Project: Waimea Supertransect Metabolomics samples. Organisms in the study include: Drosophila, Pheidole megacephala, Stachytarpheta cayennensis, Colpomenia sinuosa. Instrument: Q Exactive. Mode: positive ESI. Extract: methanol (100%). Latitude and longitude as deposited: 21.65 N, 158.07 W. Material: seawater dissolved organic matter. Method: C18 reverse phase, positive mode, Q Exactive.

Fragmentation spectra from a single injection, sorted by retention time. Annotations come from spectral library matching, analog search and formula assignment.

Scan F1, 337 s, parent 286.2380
	254.2119 <999> [C15H28NO2+ loss of CH4O]
	208.2064 <175> [C14H26N+ loss of C2H6O3]
	135.1174 <139> [C10H15+ loss of C6H17NO3]
	95.0862 <131> [C7H11+ loss of C9H21NO3]
	191.1800 <127> [C14H23+ loss of C2H9NO3]
	109.1017 <107> [C8H13+ loss of C8H19NO3]
	81.0705 <107> [C6H9+]
	236.2016 <101> [C15H26NO+ loss of CH6O2]
	209.1902 <93> [C14H25O+ loss of C2H7NO2]
	152.1434 <92> [C10H18N+ loss of C6H14O3]
	121.1013 <90> [C9H13+ loss of C7H19NO3]
	201.1642 <57> [C15H21+ loss of CH11NO3]
	83.0864 <53> [C6H11+]
	107.0862 <51> [C8H11+ loss of C8H21NO3]
	97.1020 <50> [C7H13+ loss of C9H19NO3]
	226.2179 <45> [C14H28NO+ loss of C2H4O2]
Annotation?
Ion C16H32NO3+, likely [M+H]+ of C16H31NO3; structure open.

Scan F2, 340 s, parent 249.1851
	249.1852 <999> [precursor]
	213.1641 <400> [C16H21+ loss of 2 H2O]
	231.1747 <234> [C16H23O+ loss of H2O]
	163.1482 <163> [C12H19+ loss of C4H6O2]
	203.1797 <155> [C15H23+ loss of CH2O2]
	133.1014 <132> [C10H13+ loss of C6H12O2]
	147.1170 <129> [C11H15+ loss of C5H10O2]
	173.1327 <123> [C13H17+ loss of C3H8O2]
	189.1639 <107> [C14H21+ loss of C2H4O2]
	107.0860 <99> [C8H11+ loss of C8H14O2]
	207.1747 <88> [C14H23O+ loss of C2H2O]
	165.1277 <87> [C11H17O+ loss of C5H8O]
	161.1327 <82> [C12H17+ loss of C4H8O2]
	95.0862 <80> [C7H11+ loss of C9H14O2]
	177.1641 <78> [C13H21+ loss of C3H4O2]
	221.1902 <72> [C15H25O+ loss of CO]
	171.1171 <69> [C13H15+ loss of C3H10O2]
	121.1017 <62> [C9H13+ loss of C7H12O2]
Best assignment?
The ion is C16H25O2+.

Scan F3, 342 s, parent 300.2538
	127.1121 <999> [C8H15O+ loss of C9H19NO2]
	156.1386 <755> [C9H18NO+ loss of C8H16O2]
	109.1018 <586> [C8H13+ loss of C9H21NO3]
	139.1119 <398> [C9H15O+ loss of C8H19NO2]
	172.1337 <329> [C9H18NO2+ loss of C8H16O]
	173.1178 <220> [C9H17O3+ loss of C8H17N]
	283.2278 <178> [C17H31O3+ loss of NH3]
	155.1069 <157> [C9H15O2+ loss of C8H19NO]
	121.1019 <145> [C9H13+ loss of C8H21NO3]
	81.0706 <145> [C6H9+]
	95.0863 <129> [C7H11+]
	111.1176 <101> [C8H15+ loss of C9H19NO3]
	93.0709 <90> [C7H9+]
	254.1994 <90>
	97.1019 <90> [C7H13+]
	282.2798 <83>
	119.0858 <72> [C9H11+ loss of C8H23NO3]
	123.1174 <62> [C9H15+ loss of C8H19NO3]
What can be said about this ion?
The ion is C17H34NO3+.

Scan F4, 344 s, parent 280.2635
	95.0861 <999> [C7H11+ loss of C11H23NO]
	81.0706 <885> [C6H9+ loss of C12H25NO]
	109.1017 <645> [C8H13+ loss of C10H21NO]
	245.2267 <577> [C18H29+ loss of H2O + NH3]
	263.2371 <566> [C18H31O+ loss of NH3]
	83.0862 <485> [C6H11+ loss of C12H23NO]
	280.2634 <359> [precursor]
	133.1015 <357> [C10H13+ loss of C8H21NO]
	97.1018 <346> [C7H13+ loss of C11H21NO]
	123.1172 <302> [C9H15+ loss of C9H19NO]
	93.0705 <267> [C7H9+ loss of C11H25NO]
	107.0861 <265> [C8H11+ loss of C10H23NO]
	121.1015 <262> [C9H13+ loss of C9H21NO]
	161.1327 <239>
	135.1170 <224> [C10H15+ loss of C8H19NO]
	119.0858 <221> [C9H11+ loss of C9H23NO]
	147.1171 <218> [C11H15+ loss of C7H19NO]
	105.0703 <214> [C8H9+ loss of C10H25NO]
Best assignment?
The ion is C18H34NO+. Likely class: Fatty Acyls.

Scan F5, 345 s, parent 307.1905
	107.0860 <999> [C8H11+]
	205.1226 <881> [C13H17O2+ loss of C5H10O2]
	159.1171 <470> [C12H15+ loss of C6H12O4]
	83.0863 <467> [C6H11+]
	135.0806 <445> [C9H11O+ loss of C9H16O3]
	271.1697 <410> [C18H23O2+ loss of 2 H2O]
	165.0913 <380> [C10H13O2+ loss of C8H14O2]
	233.1171 <342> [C14H17O3+ loss of C4H10O]
	187.1112 <301>
	119.0857 <293> [C9H11+ loss of C9H16O4]
	109.1017 <278> [C8H13+ loss of C10H14O4]
	243.1746 <259> [C17H23O+ loss of CH2O2 + H2O]
	289.1802 <250> [C18H25O3+ loss of H2O]
	95.0860 <247> [C7H11+]
	161.1324 <243> [C12H17+ loss of C6H10O4]
	173.1326 <223> [C13H17+ loss of C5H10O4]
	261.1857 <206> [C17H25O2+ loss of CH2O2]
	153.0911 <204> [C9H13O2+ loss of C9H14O2]
Identity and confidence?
The ion is C18H27O4+.

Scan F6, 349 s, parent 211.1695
	95.0862 <999> [C7H11+ loss of C6H12O2]
	211.1695 <865> [precursor]
	109.1017 <613> [C8H13+ loss of C5H10O2]
	123.0808 <579> [C8H11O+ loss of C5H12O]
	97.1018 <375> [C7H13+ loss of C6H10O2]
	165.1640 <316> [C12H21+ loss of CH2O2]
	141.0913 <312> [C8H13O2+ loss of C5H10]
	123.1171 <287> [C9H15+ loss of C4H8O2]
	81.0705 <230> [C6H9+ loss of C7H14O2]
	83.0862 <177> [C6H11+ loss of C7H12O2]
	127.0756 <152> [C7H11O2+ loss of C6H12]
	99.0811 <147> [C6H11O+ loss of C7H12O]
	140.0829 <105>
	95.0497 <101> [C6H7O+ loss of C7H16O]
	137.0963 <98> [C9H13O+ loss of C4H10O]
	85.1018 <93> [C6H13+ loss of C7H10O2]
	113.0599 <93> [C6H9O2+ loss of C7H14]
	109.0652 <89> [C7H9O+ loss of C6H14O]
Which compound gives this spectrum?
Ion C13H23O2+, likely [M+H]+ of C13H22O2; structure open.

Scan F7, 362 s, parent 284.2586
	81.0706 <999> [C6H9+]
	141.1276 <922> [C9H17O+ loss of C8H17NO]
	95.0862 <766> [C7H11+ loss of C10H23NO2]
	231.2109 <713> [C17H27+ loss of 2 H2O + NH3]
	123.1172 <598> [C9H15+ loss of C8H19NO2]
	249.2216 <574> [C17H29O+ loss of H2O + NH3]
	109.1017 <542> [C8H13+ loss of C9H21NO2]
	83.0862 <492> [C6H11+]
	284.2597 <458> [precursor]
	243.1360 <412>
	97.1017 <399> [C7H13+ loss of C10H21NO2]
	267.2321 <370> [C17H31O2+ loss of NH3]
	111.1174 <269> [C8H15+ loss of C9H19NO2]
	133.1015 <265> [C10H13+ loss of C7H21NO2]
	239.2374 <189> [C16H31O+ loss of CH3NO]
	93.0707 <184> [C7H9+ loss of C10H25NO2]
	135.1172 <184> [C10H15+ loss of C7H19NO2]
	121.1019 <183> [C9H13+ loss of C8H21NO2]
What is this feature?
The ion is C17H34NO2+.

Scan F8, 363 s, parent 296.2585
	141.1276 <999> [C9H17O+ loss of C9H17NO]
	183.1382 <570> [C11H19O2+ loss of C7H15N]
	81.0706 <559> [C6H9+]
	279.2322 <423> [C18H31O2+ loss of NH3]
	121.1016 <417> [C9H13+ loss of C9H21NO2]
	123.1172 <280> [C9H15+ loss of C9H19NO2]
	95.0862 <192> [C7H11+]
	296.2589 <183> [precursor]
	139.1120 <170> [C9H15O+ loss of C9H19NO]
	123.0808 <149> [C8H11O+ loss of C10H23NO]
	261.2218 <136> [C18H29O+ loss of H2O + NH3]
	93.0705 <120> [C7H9+]
	169.1589 <116> [C11H21O+ loss of C7H13NO]
	251.2370 <105> [C17H31O+ loss of CH3NO]
	156.1385 <84> [C9H18NO+ loss of C9H16O]
	79.0549 <74> [C6H7+]
	109.1017 <73> [C8H13+ loss of C10H21NO2]
	243.2110 <63> [C18H27+ loss of 2 H2O + NH3]
What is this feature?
The ion is C18H34NO2+.

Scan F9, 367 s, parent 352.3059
	89.0604 <999>
	195.1230 <968> [C8H19O5+ loss of C10H23N]
	133.0862 <539>
	335.2800 <141> [C18H39O5+ loss of NH3]
	85.1018 <138> [C6H13+]
	151.0974 <104> [C6H15O4+]
	177.1131 <91>
	107.0710 <57> [C4H11O3+]
What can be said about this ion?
Ion C18H42NO5+, likely [M+NH4]+ of C18H38O5; structure open. Likely class: Organooxygen compounds.
Candidates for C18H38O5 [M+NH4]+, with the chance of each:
2-[2-[2-(2-decoxyethoxy)ethoxy]ethoxy]ethanol, CCCCCCCCCCOCCOCCOCCOCCO 0.37
2-[2-[2-[2-(8-methylnonoxy)ethoxy]ethoxy]ethoxy]ethanol, CC(C)CCCCCCCOCCOCCOCCOCCO 0.05
not listed 0.58

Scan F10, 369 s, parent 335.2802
	89.0604 <999>
	133.0862 <342>
	85.1019 <236> [C6H13+]
	195.1226 <173> [C8H19O5+ loss of C10H20]
	151.0967 <65> [C6H15O4+ loss of C12H24O]
	177.1123 <64>
	83.0862 <50> [C6H11+]
	335.2784 <46> [precursor]
	107.0710 <44> [C4H11O3+]
Annotation?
Ion C18H39O5+, likely [M+H]+ of C18H38O5; structure open.
Candidates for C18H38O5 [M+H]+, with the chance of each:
2-[2-[2-(2-decoxyethoxy)ethoxy]ethoxy]ethanol, CCCCCCCCCCOCCOCCOCCOCCO 0.30
2-[2-[2-[2-(3-methylnonoxy)ethoxy]ethoxy]ethoxy]ethanol, CCCCCCC(C)CCOCCOCCOCCOCCO 0.07
2-[2-[2-[2-(8-methylnonoxy)ethoxy]ethoxy]ethoxy]ethanol, CC(C)CCCCCCCOCCOCCOCCOCCO 0.06
2-[2-[2-[2-(7-methylnonoxy)ethoxy]ethoxy]ethoxy]ethanol, CCC(C)CCCCCCOCCOCCOCCOCCO 0.03
not listed 0.54

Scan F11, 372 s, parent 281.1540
	175.0757 <999> [C11H11O2+ loss of C8H10]
	263.1433 <890> [C19H19O+ loss of H2O]
	281.1542 <511> [precursor]
	235.1117 <56> [C17H15O+ loss of C2H6O]
	248.1195 <52>
	133.0651 <42> [C9H9O+ loss of C10H12O]
Which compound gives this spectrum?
Ion C19H21O2+, likely [M+H]+ of C19H20O2; structure open.

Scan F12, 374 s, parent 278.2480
	95.0862 <999> [C7H11+ loss of C11H21NO]
	81.0706 <994> [C6H9+ loss of C12H23NO]
	261.2220 <727> [C18H29O+ loss of NH3]
	243.2108 <544> [C18H27+ loss of H2O + NH3]
	109.1018 <449> [C8H13+ loss of C10H19NO]
	107.0861 <343> [C8H11+ loss of C10H21NO]
	93.0707 <320> [C7H9+ loss of C11H23NO]
	135.1175 <308> [C10H15+ loss of C8H17NO]
	121.1016 <269> [C9H13+ loss of C9H19NO]
	163.1481 <262> [C12H19+ loss of C6H13NO]
	173.1325 <255>
	123.1171 <232> [C9H15+ loss of C9H17NO]
	149.1325 <226> [C11H17+ loss of C7H15NO]
	79.0549 <218> [C6H7+ loss of C12H25NO]
	131.0857 <208> [C10H11+ loss of C8H21NO]
	147.1174 <190> [C11H15+ loss of C7H17NO]
	278.2489 <187> [precursor]
	187.1487 <172>
What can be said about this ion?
The ion is C18H32NO+.

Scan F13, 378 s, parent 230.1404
	230.1404 <999> [precursor]
	124.0872 <107> [C6H10N3+ loss of C6H6N2]
	148.0870 <43> [C8H10N3+ loss of C4H6N2]
	130.1231 <43>
	189.1137 <28> [C10H13N4+ loss of C2H3N]
	149.0823 <25> [C7H9N4+ loss of C5H7N]
	174.1129 <15>
	107.0612 <15> [C6H7N2+ loss of C6H9N3]
	82.0657 <14> [C5H8N+ loss of C7H8N4]
	212.2383 <10>
	118.9493 <8>
	187.0101 <8>
	108.9740 <6>
What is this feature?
The ion is C12H16N5+. This ion alone may not settle the call.

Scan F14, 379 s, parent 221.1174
	161.0964 <999> [C11H13O+ loss of C2H4O2]
	165.0549 <879> [C9H9O3+ loss of C4H8]
	179.1069 <815> [C11H15O2+ loss of C2H2O]
	221.1174 <779> [precursor]
	175.1119 <196> [C12H15O+ loss of CH2O2]
	203.1072 <183> [C13H15O2+ loss of H2O]
	137.0599 <167> [C8H9O2+ loss of C5H8O]
	90.9773 <65>
	133.1017 <60> [C10H13+ loss of C3H4O3]
	193.1223 <41> [C12H17O2+ loss of CO]
Which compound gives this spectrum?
The ion is C13H17O3+.

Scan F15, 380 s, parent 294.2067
	221.1174 <999> [C13H17O3+ loss of C4H11N]
	203.1069 <413>
	161.0963 <381> [C11H13O+ loss of C6H15NO2]
	165.0549 <201> [C9H9O3+ loss of C8H19N]
	179.1069 <97> [C11H15O2+ loss of C6H13NO]
	175.1120 <89> [C12H15O+ loss of C5H13NO2]
Which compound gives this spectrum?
The ion is C17H28NO3+. Likely class: Benzene and substituted derivatives.

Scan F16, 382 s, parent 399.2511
	199.0732 <999> [C6H16O5P+]
	299.1621 <380> [C12H28O6P+ (piece *OP(=O)(OCCOCCCC)OCCOCCCC)]
	83.0862 <306> [C6H11+]
	101.0967 <291> [C6H13O+ (piece *CCOCCCC)]
	98.9847 <243> [H4O4P+]
	143.0106 <205> [C2H8O5P+]
	125.0001 <73> [C2H6O4P+]
	399.2519 <69> [precursor]
Identity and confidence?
Level 2: Tri(butoxyethyl)phosphate | C18H39O7P | [M+H]+ | C(C)CCOCCOP(=O)(OCCOCCCC)OCCOCCCC. (Organic acids and derivatives > Organic phosphoric acids and derivatives)

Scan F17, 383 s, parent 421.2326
	421.2330 <999> [precursor]
	146.9820 <320> [C2H5NaO4P+]
	321.1439 <303> [C12H27NaO6P+ loss of C6H12O]
	221.0552 <100> [C6H15NaO5P+]
	203.0445 <52> [C6H13NaO4P+]
	141.0884 <17> [C6H14NaO2+]
What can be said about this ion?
Ion C18H39NaO7P+, likely [M+Na]+ of C18H39O7P; structure open. Likely class: Organic phosphoric acids and derivatives.
Candidates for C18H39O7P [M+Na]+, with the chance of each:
Tri(butoxyethyl)phosphate, CCCCOCCOP(=O)(OCCOCCCC)OCCOCCCC 0.17
not listed 0.83

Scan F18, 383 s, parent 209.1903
	209.1902 <999> [precursor]
	167.1432 <293> [C11H19O+ loss of C3H6]
	153.1278 <211> [C10H17O+ loss of C4H8]
	111.0809 <202> [C7H11O+ loss of C7H14]
	125.0968 <166> [C8H13O+ loss of C6H12]
	84.9604 <140>
	117.9599 <130>
	83.0499 <123> [C5H7O+ loss of C9H18]
	95.0861 <102> [C7H11+ loss of C7H14O]
	109.1014 <88> [C8H13+ loss of C6H12O]
	123.0809 <79> [C8H11O+ loss of C6H14]
	97.0653 <78> [C6H9O+ loss of C8H16]
	135.1173 <75> [C10H15+ loss of C4H10O]
	107.0861 <59> [C8H11+ loss of C6H14O]
	111.1171 <52> [C8H15+ loss of C6H10O]
	139.1122 <47> [C9H15O+ loss of C5H10]
	121.1018 <46> [C9H13+ loss of C5H12O]
	93.0708 <40> [C7H9+ loss of C7H16O]
Annotation?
The ion is C14H25O+.
Candidates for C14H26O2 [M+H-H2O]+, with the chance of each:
2,4,7,9-Tetramethyl-5-decyne-4,7-diol, CC(C)CC(C)(O)C#CC(C)(O)CC(C)C 0.20
not listed 0.80

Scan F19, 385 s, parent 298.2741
	81.0706 <999> [C6H9+]
	141.1275 <729> [C9H17O+ loss of C9H19NO]
	95.0861 <727> [C7H11+]
	97.1018 <722> [C7H13+]
	83.0862 <659> [C6H11+]
	123.1172 <569> [C9H15+ loss of C9H21NO2]
	109.1016 <537> [C8H13+ loss of C10H23NO2]
	245.2263 <530> [C18H29+ loss of 2 H2O + NH3]
	263.2369 <474> [C18H31O+ loss of H2O + NH3]
	298.2751 <379> [precursor]
	111.1171 <368> [C8H15+ loss of C10H21NO2]
	107.0860 <323> [C8H11+ loss of C10H25NO2]
	253.2526 <290> [C17H33O+ loss of CH3NO]
	133.1014 <256> [C10H13+ loss of C8H23NO2]
	119.0858 <249> [C9H11+ loss of C9H25NO2]
	147.1169 <213> [C11H15+ loss of C7H21NO2]
	161.1328 <203> [C12H17+ loss of C6H19NO2]
	281.2479 <199> [C18H33O2+ loss of NH3]
Best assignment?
The ion is C18H36NO2+. Likely class: Fatty Acyls.

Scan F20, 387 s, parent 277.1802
	235.1695 <999> [C15H23O2+ loss of C2H2O]
	277.1803 <699> [precursor]
	179.1068 <119> [C11H15O2+ loss of C6H10O]
What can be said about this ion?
The ion is C17H25O3+.

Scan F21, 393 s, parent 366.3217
	85.1019 <999> [C6H13+]
	89.0604 <851>
	349.2953 <345> [C19H41O5+ loss of NH3]
	133.0861 <306>
	273.2427 <152> [C16H33O3+ loss of C3H11NO2]
	141.1640 <121> [C10H21+]
	83.0862 <120> [C6H11+]
	185.1903 <102> [C12H25O+ loss of C7H19NO4]
	99.1174 <98> [C7H15+]
	87.0447 <90> [C4H7O2+]
	117.0915 <79> [C6H13O2+]
	103.0759 <70> [C5H11O2+]
	229.2166 <69>
	209.1386 <58> [C9H21O5+ loss of C10H23N]
	191.1281 <50> [C9H19O4+ loss of C10H25NO]
	97.1017 <49> [C7H13+]
Best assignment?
Ion C19H44NO5+, likely [M+NH4]+ of C19H40O5; structure open. Likely class: Organooxygen compounds.

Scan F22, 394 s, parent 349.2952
	85.1019 <999> [C6H13+]
	89.0604 <817>
	133.0863 <291>
	87.0448 <100> [C4H7O2+]
	83.0863 <97> [C6H11+]
	141.1641 <88> [C10H21+]
	99.1175 <87> [C7H15+]
	103.0760 <78> [C5H11O2+]
	273.2419 <66>
	97.1019 <59> [C7H13+]
	107.0708 <47> [C4H11O3+]
	185.1909 <45> [C12H25O+ loss of C7H16O4]
	229.2173 <41> [C14H29O2+ loss of C5H12O3]
Which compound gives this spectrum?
The ion is C19H41O5+. Likely class: Organooxygen compounds. Co-elutes with F21, which gives this ion as a fragment: possibly formed in the source.

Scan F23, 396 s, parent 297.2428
	151.1119 <999> [C10H15O+ loss of C8H18O2]
	133.1015 <682> [C10H13+ loss of C8H20O3]
	111.1173 <519> [C8H15+ loss of C10H18O3]
	109.1018 <421> [C8H13+ loss of C10H20O3]
	169.1226 <331> [C10H17O2+ loss of C8H16O]
	187.1334 <211> [C10H19O3+ loss of C8H14]
	107.0861 <201> [C8H11+ loss of C10H22O3]
	93.0705 <181> [C7H9+]
	123.1171 <135> [C9H15+ loss of C9H18O3]
	105.0704 <102> [C8H9+ loss of C10H24O3]
	135.1174 <99> [C10H15+ loss of C8H18O3]
	81.0707 <97> [C6H9+]
	91.0549 <91> [C7H7+]
	297.2431 <67> [precursor]
	95.0863 <64> [C7H11+]
	127.0758 <48> [C7H11O2+ loss of C11H22O]
	85.0657 <40> [C5H9O+]
What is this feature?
The ion is C18H33O3+.

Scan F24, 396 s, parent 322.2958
	89.0604 <999>
	85.1019 <308> [C6H13+]
	131.1070 <119> [C7H15O2+ loss of C10H25NO2]
	229.2165 <103> [C14H29O2+ loss of C3H11NO2]
	305.2690 <79> [C17H37O4+ loss of NH3]
	87.0447 <73> [C4H7O2+]
	83.0863 <63> [C6H11+]
	147.1018 <55> [C7H15O3+ loss of C10H25NO]
	287.2584 <46> [C17H35O3+ loss of H2O + NH3]
Which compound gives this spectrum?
Ion C17H40NO4+, likely [M+NH4]+ of C17H36O4; structure open. Likely class: Organooxygen compounds.
Candidates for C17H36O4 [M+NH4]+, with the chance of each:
CCCCCCCCCCOCCOCCOCC(C)O (in silico) 0.16
not listed 0.84

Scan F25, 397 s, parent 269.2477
	109.1017 <999> [C8H13+ loss of C9H20O2]
	123.1172 <827> [C9H15+ loss of C8H18O2]
	95.0862 <440> [C7H11+ loss of C10H22O2]
	137.1327 <423> [C10H17+ loss of C7H16O2]
	81.0706 <308> [C6H9+ loss of C11H24O2]
	149.1327 <269>
	111.1174 <253> [C8H15+ loss of C9H18O2]
	127.1120 <252> [C8H15O+ loss of C9H18O]
	163.1484 <242>
	83.0862 <240> [C6H11+ loss of C11H22O2]
	121.1016 <235> [C9H13+ loss of C8H20O2]
	191.1794 <211> [C14H23+ loss of C3H10O2]
	135.1172 <205> [C10H15+ loss of C7H18O2]
	107.0863 <193> [C8H11+ loss of C9H22O2]
	97.1018 <190> [C7H13+ loss of C10H20O2]
	233.2271 <173> [C17H29+ loss of 2 H2O]
	177.1644 <138>
	269.2485 <138> [precursor]
Which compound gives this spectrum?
Ion C17H33O2+, likely [M+H]+ of C17H32O2; structure open.

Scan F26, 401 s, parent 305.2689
	85.1019 <999> [C6H13+]
	89.0604 <311>
	103.0759 <73> [C5H11O2+]
	87.0813 <71> [C5H11O+]
	107.0709 <53> [C4H11O3+ loss of C13H26O]
	151.0971 <50> [C6H15O4+ loss of C11H22]
	99.1175 <48> [C7H15+]
What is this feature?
Ion C17H37O4+, likely [M+H]+ of C17H36O4; structure open.
Candidates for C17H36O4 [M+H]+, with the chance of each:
2-[2-(2-undecoxyethoxy)ethoxy]ethanol, CCCCCCCCCCCOCCOCCOCCO 0.07
CCCCCCCCCCOCCOCC(C)OCCO (in silico) 0.04
not listed 0.89

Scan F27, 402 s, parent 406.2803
	129.0186 <999> [C5H5O4+]
	185.0811 <823> [C9H13O4+]
	259.1542 <256> [C13H23O5+ loss of C7H17NO2]
	157.0135 <68> [C6H5O5+]
	111.0083 <63> [C5H3O3+]
Identity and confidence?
Ion C20H40NO7+, likely [M+NH4]+ of C20H36O7; structure open. Likely class: Carboxylic acids and derivatives.
Candidates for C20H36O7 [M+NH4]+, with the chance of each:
CCCCCCOC(=O)C(O)(CC(=O)OCCCC)CC(=O)OCCCC 0.28
CCCCCCOC(=O)CC(O)(CC(=O)OCCCC)C(=O)OCCCC (in silico) 0.15
tributyl 2-ethoxypropane-1,2,3-tricarboxylate, CCCCOC(=O)CC(CC(=O)OCCCC)(OCC)C(=O)OCCCC 0.04
not listed 0.53

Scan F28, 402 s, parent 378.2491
	129.0185 <999> [C5H5O4+]
	185.0811 <588> [C9H13O4+ loss of C9H23NO3]
	259.1543 <117> [C13H23O5+ loss of C5H13NO2]
	157.0135 <65> [C6H5O5+]
	111.0081 <60> [C5H3O3+]
Annotation?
[M+NH4]+, C18H32O7, CCCCOC(=O)CC(O)(CC(=O)OCCCC)C(=O)OCCCC, Tributyl citrate [level 2]

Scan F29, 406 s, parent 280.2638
	81.0706 <999> [C6H9+ loss of C12H25NO]
	95.0861 <952> [C7H11+ loss of C11H23NO]
	109.1017 <607> [C8H13+ loss of C10H21NO]
	245.2267 <566> [C18H29+ loss of H2O + NH3]
	263.2371 <478> [C18H31O+ loss of NH3]
	149.0236 <460>
	83.0863 <446> [C6H11+ loss of C12H23NO]
	150.0269 <405>
	133.1014 <346> [C10H13+ loss of C8H21NO]
	280.2642 <345> [precursor]
	123.1172 <335> [C9H15+ loss of C9H19NO]
	97.1018 <306> [C7H13+ loss of C11H21NO]
	147.1172 <279> [C11H15+ loss of C7H19NO]
	93.0705 <268> [C7H9+ loss of C11H25NO]
	119.0860 <257> [C9H11+ loss of C9H23NO]
	121.1013 <245> [C9H13+ loss of C9H21NO]
	107.0859 <244> [C8H11+ loss of C10H23NO]
	135.1168 <190> [C10H15+ loss of C8H19NO]
Which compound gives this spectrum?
The ion is C18H34NO+.
